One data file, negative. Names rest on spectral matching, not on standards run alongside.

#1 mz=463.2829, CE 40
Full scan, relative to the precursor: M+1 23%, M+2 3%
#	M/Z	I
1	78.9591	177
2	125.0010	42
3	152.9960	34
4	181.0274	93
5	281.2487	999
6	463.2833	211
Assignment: C23H44O7P-; most likely C23H45O7P as [M-H]-. No structure assigned. Estimated probability 0.99. Retention time: 595 s.
Assigned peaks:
- 463.2833 precursor
- 281.2487 C18H33O2-
- 181.0274 C5H10O5P-
- 125.0010 C2H6O4P-
- 78.9591 O3P-
Chance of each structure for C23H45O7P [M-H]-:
- CCCCCCCCC=CCCCCCCCC(=O)OCC(O)COP(=O)(O)OCC (49%)
- CCCCCCCCC=CCCCCCCCC(=O)OC(CO)COP(=O)(O)OCC (in silico) (5%)
- something else (46%)

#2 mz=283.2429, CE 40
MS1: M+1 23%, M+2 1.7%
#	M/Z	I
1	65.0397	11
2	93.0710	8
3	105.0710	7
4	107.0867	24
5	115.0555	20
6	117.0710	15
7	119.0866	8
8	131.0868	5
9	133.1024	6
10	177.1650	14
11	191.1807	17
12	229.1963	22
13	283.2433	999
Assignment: Ion formula C21H31-; adduct and structure open. Possibly formed in the source. Estimated probability 0.96. Retention time: 594 s.
Assigned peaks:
- 283.2433 precursor
- 229.1963 C17H25- (loss of C4H6)
- 191.1807 C14H23- (loss of C7H8)
- 177.1650 C13H21-
- 133.1024 C10H13-
- 131.0868 C10H11-
- 119.0866 C9H11-
- 117.0710 C9H9-
- 115.0555 C9H7-
- 107.0867 C8H11-
- 105.0710 C8H9-
- 93.0710 C7H9-
- 65.0397 C5H5-

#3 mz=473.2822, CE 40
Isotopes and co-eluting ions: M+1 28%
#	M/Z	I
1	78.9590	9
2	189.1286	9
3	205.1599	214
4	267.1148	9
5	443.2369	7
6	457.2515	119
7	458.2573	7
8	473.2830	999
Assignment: C28H42O4P-; most likely C28H43O4P as [M-H]-. No structure assigned. Estimated probability 0.99. Retention time: 593 s.
Assigned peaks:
- 473.2830 precursor
- 457.2515 C27H38O4P- (loss of CH4)
- 267.1148 C14H20O3P-
- 205.1599 C14H21O-
- 189.1286 C13H17O-
- 78.9590 O3P-
Chance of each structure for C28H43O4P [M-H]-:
- bis(2,4-ditert-butylphenyl) hydrogen phosphate, CC(C)(C)c1ccc(OP(=O)(O)Oc2ccc(C(C)(C)C)cc2C(C)(C)C)c(C(C)(C)C)c1 (44%)
- bis(3,5-ditert-butyl-4-hydroxyphenyl)phosphinic acid, CC(C)(C)c1cc(P(=O)(O)c2cc(C(C)(C)C)c(O)c(C(C)(C)C)c2)cc(C(C)(C)C)c1O (11%)
- bis(3,5-ditert-butylphenyl) hydrogen phosphate, CC(C)(C)c1cc(OP(=O)(O)Oc2cc(C(C)(C)C)cc(C(C)(C)C)c2)cc(C(C)(C)C)c1 (4%)
- something else (41%)

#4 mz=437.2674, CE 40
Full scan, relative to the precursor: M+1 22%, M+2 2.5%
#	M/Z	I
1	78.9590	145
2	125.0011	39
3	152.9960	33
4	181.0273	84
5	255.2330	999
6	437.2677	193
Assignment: C21H42O7P-; most likely C21H43O7P as [M-H]-. No structure assigned. Estimated probability 0.99. Retention time: 592 s.
Assigned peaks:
- 437.2677 precursor
- 255.2330 C16H31O2-
- 181.0273 C5H10O5P-
- 78.9590 O3P-
Chance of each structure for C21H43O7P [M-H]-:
- CCCCCCCCCCCCCCCC(=O)OCC(O)COP(=O)(O)OCC (50%)
- CCCCCCCCCCCCCCCC(=O)OCC(O)COP(=O)(OC)OC (10%)
- CCCCCCCCCCCCCCCC(=O)OC(CO)COP(=O)(O)OCC (in silico) (4%)
- something else (36%)

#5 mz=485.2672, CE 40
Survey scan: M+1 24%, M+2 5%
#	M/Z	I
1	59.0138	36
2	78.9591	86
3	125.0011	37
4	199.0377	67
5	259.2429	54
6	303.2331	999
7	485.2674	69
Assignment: C25H42O7P-; most likely C25H43O7P as [M-H]-. No structure assigned. Likely class: Glycerophospholipids. Estimated probability 0.97. Retention time: 578 s.
Assigned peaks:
- 485.2674 precursor
- 303.2331 C20H31O2-
- 259.2429 C19H31-
- 199.0377 C5H12O6P-
- 78.9591 O3P-
Chance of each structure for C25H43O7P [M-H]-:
- CCCCCC=CCC=CCC=CCC=CCCCC(=O)OCC(O)COP(=O)(O)OCC (in silico) (10%)
- CCCCCC=CCC=CCC=CCC=CCCCC(=O)OC(CO)COP(=O)(O)OCC (in silico) (7%)
- something else (83%)

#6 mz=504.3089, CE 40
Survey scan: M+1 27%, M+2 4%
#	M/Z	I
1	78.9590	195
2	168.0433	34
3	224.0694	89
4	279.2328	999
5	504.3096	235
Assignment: Ion formula C25H47NO7P-; adduct and structure open. Estimated probability 1.00. Retention time: 583 s.
Assigned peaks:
- 504.3096 precursor
- 279.2328 C18H31O2-
- 224.0694 C7H15NO5P-
- 78.9590 O3P-

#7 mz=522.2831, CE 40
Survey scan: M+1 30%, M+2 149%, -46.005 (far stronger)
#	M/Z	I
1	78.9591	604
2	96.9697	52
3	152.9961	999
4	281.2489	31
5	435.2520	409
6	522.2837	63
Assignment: [M-H]- of LPS 18:1, C24H46NO9P; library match, given at the level the spectrum supports. Retention time: 585 s.
Assigned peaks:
- 522.2837 precursor
- 435.2520 C21H40O7P- (loss of C3H5NO2)
- 152.9961 C3H6O5P-
- 96.9697 H2O4P-
- 78.9591 O3P-

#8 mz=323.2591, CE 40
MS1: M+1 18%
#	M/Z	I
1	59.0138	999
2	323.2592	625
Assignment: Ion formula C20H35O3-; adduct and structure open. Estimated probability 0.92. Retention time: 588 s.
Assigned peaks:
- 323.2592 precursor
- 59.0138 C2H3O2-

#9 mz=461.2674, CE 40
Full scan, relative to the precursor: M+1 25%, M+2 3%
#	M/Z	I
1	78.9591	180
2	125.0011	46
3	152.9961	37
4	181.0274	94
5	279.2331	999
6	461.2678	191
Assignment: C23H42O7P-; most likely C23H43O7P as [M-H]-. No structure assigned. Estimated probability 0.99. Retention time: 581 s.
Assigned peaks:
- 461.2678 precursor
- 279.2331 C18H31O2-
- 181.0274 C5H10O5P-
- 125.0011 C2H6O4P-
- 78.9591 O3P-
Chance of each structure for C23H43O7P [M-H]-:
- CCCCCC=CCC=CCCCCCCCC(=O)OCC(O)COP(=O)(O)OCC (50%)
- CCCCCC=CCC=CCCCCCCCC(=O)OC(CO)COP(=O)(O)OCC (in silico) (4%)
- something else (46%)

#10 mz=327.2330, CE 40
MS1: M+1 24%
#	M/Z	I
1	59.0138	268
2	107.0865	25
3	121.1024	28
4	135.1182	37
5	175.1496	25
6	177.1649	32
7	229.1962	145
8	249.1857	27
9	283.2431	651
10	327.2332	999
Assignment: C22H32O2, seen as [M-H]-: FA 22:6. Double-bond position and branching are not determined. Retention time: 593 s.
Assigned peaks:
- 327.2332 precursor
- 283.2431 C21H31- (loss of CO2)
- 249.1857 C16H25O2- (loss of C6H6)
- 229.1962 C17H25- (loss of C5H6O2)
- 177.1649 C13H21-
- 175.1496 C13H19-
- 135.1182 C10H15-
- 121.1024 C9H13-
- 107.0865 C8H11-
- 59.0138 C2H3O2-

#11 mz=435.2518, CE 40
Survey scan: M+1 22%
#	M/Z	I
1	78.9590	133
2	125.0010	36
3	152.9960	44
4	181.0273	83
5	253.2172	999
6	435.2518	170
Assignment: C21H40O7P-; most likely C21H41O7P as [M-H]-. No structure assigned. Estimated probability 0.99. Retention time: 574 s.
Assigned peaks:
- 435.2518 precursor
- 253.2172 C16H29O2-
- 181.0273 C5H10O5P-
- 152.9960 C3H6O5P-
- 78.9590 O3P-
Chance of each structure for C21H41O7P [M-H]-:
- CCCCCCC=CCCCCCCCC(=O)OCC(O)COP(=O)(O)OCC (in silico) (13%)
- CCCCCCC=CCCCCCCCC(=O)OC(CO)COP(=O)(O)OCC (in silico) (4%)
- something else (83%)

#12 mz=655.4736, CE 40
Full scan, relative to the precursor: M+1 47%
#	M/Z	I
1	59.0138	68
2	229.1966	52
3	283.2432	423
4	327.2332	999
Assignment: Ion formula C44H63O4-; adduct and structure open. Estimated probability 1.00. Retention time: 594 s.
Assigned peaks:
- 327.2332 C22H31O2-
- 283.2432 C21H31-
- 229.1966 C17H25-
- 59.0138 C2H3O2-

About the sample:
Sample origin: Mus musculus
Acquired on: Thermo Q Exactive HF hybrid Orbitrap
Study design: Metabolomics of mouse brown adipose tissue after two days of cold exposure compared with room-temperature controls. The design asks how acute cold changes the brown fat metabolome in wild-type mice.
Method: negative mode, BEH C18
Material: brown adipose tissue
Time: 2 days
Treatment: cold exposure 4 C
Genotype: wild type
Title: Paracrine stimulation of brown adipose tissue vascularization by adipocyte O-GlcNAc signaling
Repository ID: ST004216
